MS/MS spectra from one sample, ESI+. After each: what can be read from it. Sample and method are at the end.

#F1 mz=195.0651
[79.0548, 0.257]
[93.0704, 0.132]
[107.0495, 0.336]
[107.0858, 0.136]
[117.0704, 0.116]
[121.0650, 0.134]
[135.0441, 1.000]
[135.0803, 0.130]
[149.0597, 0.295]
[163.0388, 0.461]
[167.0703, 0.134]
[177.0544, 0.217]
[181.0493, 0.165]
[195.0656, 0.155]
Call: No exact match. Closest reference: Genipin, COC(=O)C1=COC(O)C2C(CO)=CCC12 ([M+H-H2O]+ 209.0808), shifted by -14.0157 (-CH2). 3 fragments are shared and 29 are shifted. Ion formula C10H11O4+. Treat the relationship as a lead only. It comes off at 17 s.
Peak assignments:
93.0704 = C7H9+
107.0495 = C7H7O+ (C3H4O3 lost)
107.0858 = C8H11+ (C2O4 lost)
117.0704 = C9H9+ (CH2O4 lost)
121.0650 = C8H9O+ (C2H2O3 lost)
135.0441 = C8H7O2+ (C2H4O2 lost)
149.0597 = C9H9O2+ (CH2O2 lost)
163.0388 = C9H7O3+ (CH4O lost)
167.0703 = C9H11O3+ (CO lost)
177.0544 = C10H9O3+ (H2O lost)
195.0656 = C10H11O4+ precursor

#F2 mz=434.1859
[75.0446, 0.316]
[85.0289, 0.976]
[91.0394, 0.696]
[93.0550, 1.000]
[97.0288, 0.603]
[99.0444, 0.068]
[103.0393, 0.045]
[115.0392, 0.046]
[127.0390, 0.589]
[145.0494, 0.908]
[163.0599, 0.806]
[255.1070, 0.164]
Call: C15H32NO13+; most likely C15H28O13 as [M+NH4]+. No structure assigned. Class: Glycerolipids. Confidence 0.98. It comes off at 38 s.
Peak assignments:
75.0446 = C3H7O2+
85.0289 = C4H5O2+
91.0394 = C3H7O3+
93.0550 = C3H9O3+
97.0288 = C5H5O2+
99.0444 = C5H7O2+
103.0393 = C4H7O3+
115.0392 = C5H7O3+
127.0390 = C6H7O3+
145.0494 = C6H9O4+
163.0599 = C6H11O5+
255.1070 = C9H19O8+
Possible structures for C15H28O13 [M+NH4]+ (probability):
OCC(O)COC1OC(COC2OC(CO)C(O)C(O)C2O)C(O)C(O)C1O, p=9%
OCC1OC(OCC(O)COC2OC(CO)C(O)C(O)C2O)C(O)C(O)C1O, p=5%
2-(D-glucopyranosyloxy)-3-hydroxypropyl D-galactopyranoside, OCC(COC1OC(CO)C(O)C(O)C1O)OC1OC(CO)C(O)C(O)C1O, p=4%
not listed, p=82%

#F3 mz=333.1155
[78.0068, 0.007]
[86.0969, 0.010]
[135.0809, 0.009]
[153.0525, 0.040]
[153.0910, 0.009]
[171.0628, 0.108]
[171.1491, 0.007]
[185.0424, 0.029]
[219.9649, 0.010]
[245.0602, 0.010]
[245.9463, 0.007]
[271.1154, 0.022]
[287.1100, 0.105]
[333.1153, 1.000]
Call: C12H22NaO9+; most likely C12H22O9 as [M+Na]+. No structure assigned. Confidence 0.97. It comes off at 55 s.
Peak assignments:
135.0809 = C9H11O+
153.0525 = C6H10NaO3+
153.0910 = C9H13O2+
171.0628 = C6H12NaO4+
185.0424 = C6H10NaO5+
271.1154 = C11H20NaO6+ (CH2O3 lost)
287.1100 = C11H20NaO7+ (CH2O2 lost)
333.1153 = C12H22NaO9+ precursor

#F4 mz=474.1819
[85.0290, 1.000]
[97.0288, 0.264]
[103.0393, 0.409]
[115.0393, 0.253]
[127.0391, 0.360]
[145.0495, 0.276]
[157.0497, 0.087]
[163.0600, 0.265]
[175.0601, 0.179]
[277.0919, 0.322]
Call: C17H32NO14+; most likely C17H28O14 as [M+NH4]+. No structure assigned. Confidence 0.99. It comes off at 60 s.
Peak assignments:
85.0290 = C4H5O2+
97.0288 = C5H5O2+
103.0393 = C4H7O3+
115.0393 = C5H7O3+
127.0391 = C6H7O3+
145.0495 = C6H9O4+
157.0497 = C7H9O4+
163.0600 = C6H11O5+
175.0601 = C7H11O5+
277.0919 = C11H17O8+

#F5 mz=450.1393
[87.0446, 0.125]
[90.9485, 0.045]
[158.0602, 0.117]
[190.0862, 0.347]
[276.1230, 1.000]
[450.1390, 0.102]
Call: The ion is best explained as C21H24NO10+. It comes off at 60 s.
Peak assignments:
87.0446 = C4H7O2+
158.0602 = C10H8NO+
190.0862 = C11H12NO2+
276.1230 = C15H18NO4+
450.1390 = C21H24NO10+ precursor

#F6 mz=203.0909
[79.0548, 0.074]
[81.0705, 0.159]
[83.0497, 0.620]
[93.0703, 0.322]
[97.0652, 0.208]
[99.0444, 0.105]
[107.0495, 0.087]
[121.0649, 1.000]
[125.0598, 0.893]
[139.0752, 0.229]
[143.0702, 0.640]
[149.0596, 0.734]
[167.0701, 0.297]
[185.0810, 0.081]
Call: The ion is C9H15O5+. Confidence 1.00. It comes off at 84 s.
Peak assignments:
79.0548 = C6H7+
81.0705 = C6H9+
83.0497 = C5H7O+
93.0703 = C7H9+
97.0652 = C6H9O+
99.0444 = C5H7O2+
107.0495 = C7H7O+ (C2H8O4 lost)
121.0649 = C8H9O+ (CH6O4 lost)
125.0598 = C7H9O2+ (C2H6O3 lost)
139.0752 = C8H11O2+ (CH2O2 + H2O lost)
143.0702 = C7H11O3+ (C2H4O2 lost)
149.0596 = C9H9O2+ (3 H2O lost)
167.0701 = C9H11O3+ (2 H2O lost)
185.0810 = C9H13O4+ (H2O lost)

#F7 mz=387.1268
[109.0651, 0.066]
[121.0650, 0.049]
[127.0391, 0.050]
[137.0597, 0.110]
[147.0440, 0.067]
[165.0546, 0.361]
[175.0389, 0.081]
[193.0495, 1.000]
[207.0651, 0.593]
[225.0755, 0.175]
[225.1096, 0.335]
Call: Ion formula probably C17H23O10+. Confidence 0.79. It comes off at 161 s.
Peak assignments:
109.0651 = C7H9O+
121.0650 = C8H9O+
127.0391 = C6H7O3+
137.0597 = C8H9O2+
147.0440 = C9H7O2+
165.0546 = C9H9O3+
175.0389 = C10H7O3+
193.0495 = C10H9O4+
207.0651 = C11H11O4+
225.0755 = C11H13O5+

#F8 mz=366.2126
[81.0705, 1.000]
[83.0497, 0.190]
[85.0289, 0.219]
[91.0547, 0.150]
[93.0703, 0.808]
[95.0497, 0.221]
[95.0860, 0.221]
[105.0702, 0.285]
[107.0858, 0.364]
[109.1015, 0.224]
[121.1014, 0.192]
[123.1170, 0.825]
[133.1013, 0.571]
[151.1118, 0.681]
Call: C16H32NO8+; most likely C16H28O8 as [M+NH4]+. No structure assigned. Confidence 0.99. It comes off at 163 s.
Peak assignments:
81.0705 = C6H9+
83.0497 = C5H7O+
85.0289 = C4H5O2+
91.0547 = C7H7+
93.0703 = C7H9+
95.0497 = C6H7O+
95.0860 = C7H11+
105.0702 = C8H9+
107.0858 = C8H11+
109.1015 = C8H13+
121.1014 = C9H13+
123.1170 = C9H15+
133.1013 = C10H13+
151.1118 = C10H15O+

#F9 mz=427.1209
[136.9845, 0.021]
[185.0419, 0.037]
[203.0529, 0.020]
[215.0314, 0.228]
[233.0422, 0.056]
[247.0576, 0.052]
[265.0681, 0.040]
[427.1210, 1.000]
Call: C17H24O11, [M+Na]+: Theviridoside or an isomer (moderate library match). COC(=O)C1=COC(OC2OC(CO)C(O)C(O)C2O)C2C(CO)=CCC12O. (Prenol lipids). It comes off at 164 s.
Peak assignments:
185.0419 = C6H10NaO5+
203.0529 = C6H12NaO6+
215.0314 = C10H8NaO4+
233.0422 = C10H10NaO5+
247.0576 = C11H12NaO5+
265.0681 = C11H14NaO6+
427.1210 = C17H24NaO11+ precursor

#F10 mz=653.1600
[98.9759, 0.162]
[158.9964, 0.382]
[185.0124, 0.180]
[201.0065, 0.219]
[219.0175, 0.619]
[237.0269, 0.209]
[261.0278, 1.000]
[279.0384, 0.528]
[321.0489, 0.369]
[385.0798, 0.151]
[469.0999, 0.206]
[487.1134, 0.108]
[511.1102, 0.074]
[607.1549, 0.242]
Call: Unknown. It comes off at 167 s.

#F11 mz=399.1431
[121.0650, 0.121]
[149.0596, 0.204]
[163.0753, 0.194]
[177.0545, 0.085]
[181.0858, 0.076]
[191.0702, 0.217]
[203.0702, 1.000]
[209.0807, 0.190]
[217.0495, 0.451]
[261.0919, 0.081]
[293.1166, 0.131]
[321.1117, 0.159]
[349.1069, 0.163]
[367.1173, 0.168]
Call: Ion formula probably C22H23O7+. Confidence 0.78. It comes off at 169 s.
Peak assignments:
121.0650 = C8H9O+
149.0596 = C9H9O2+
163.0753 = C10H11O2+
177.0545 = C10H9O3+
181.0858 = C10H13O3+
191.0702 = C11H11O3+
203.0702 = C12H11O3+
209.0807 = C11H13O4+
217.0495 = C12H9O4+
261.0919 = C18H13O2+
293.1166 = C19H17O3+
321.1117 = C20H17O4+ (C2H6O3 lost)
349.1069 = C21H17O5+ (CH6O2 lost)
367.1173 = C21H19O6+ (CH4O lost)

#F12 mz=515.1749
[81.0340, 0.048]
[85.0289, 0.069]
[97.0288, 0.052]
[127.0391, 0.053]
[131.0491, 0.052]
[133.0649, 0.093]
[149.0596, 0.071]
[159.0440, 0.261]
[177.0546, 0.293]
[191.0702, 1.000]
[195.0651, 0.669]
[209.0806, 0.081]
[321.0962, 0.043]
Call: The ion is C23H31O13+. Confidence 0.98. It comes off at 170 s.
Peak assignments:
81.0340 = C5H5O+
85.0289 = C4H5O2+
97.0288 = C5H5O2+
127.0391 = C6H7O3+
131.0491 = C9H7O+
133.0649 = C9H9O+
149.0596 = C9H9O2+
159.0440 = C10H7O2+
177.0546 = C10H9O3+
191.0702 = C11H11O3+
195.0651 = C10H11O4+
209.0806 = C11H13O4+
321.0962 = C16H17O7+

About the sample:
Organism: Stachytarpheta cayennensis
Instrument: Q Exactive
Material: plant
Extract: methanol-water (4:1)
Latitude and longitude as deposited: 21.64 N, 158.06 W
Method: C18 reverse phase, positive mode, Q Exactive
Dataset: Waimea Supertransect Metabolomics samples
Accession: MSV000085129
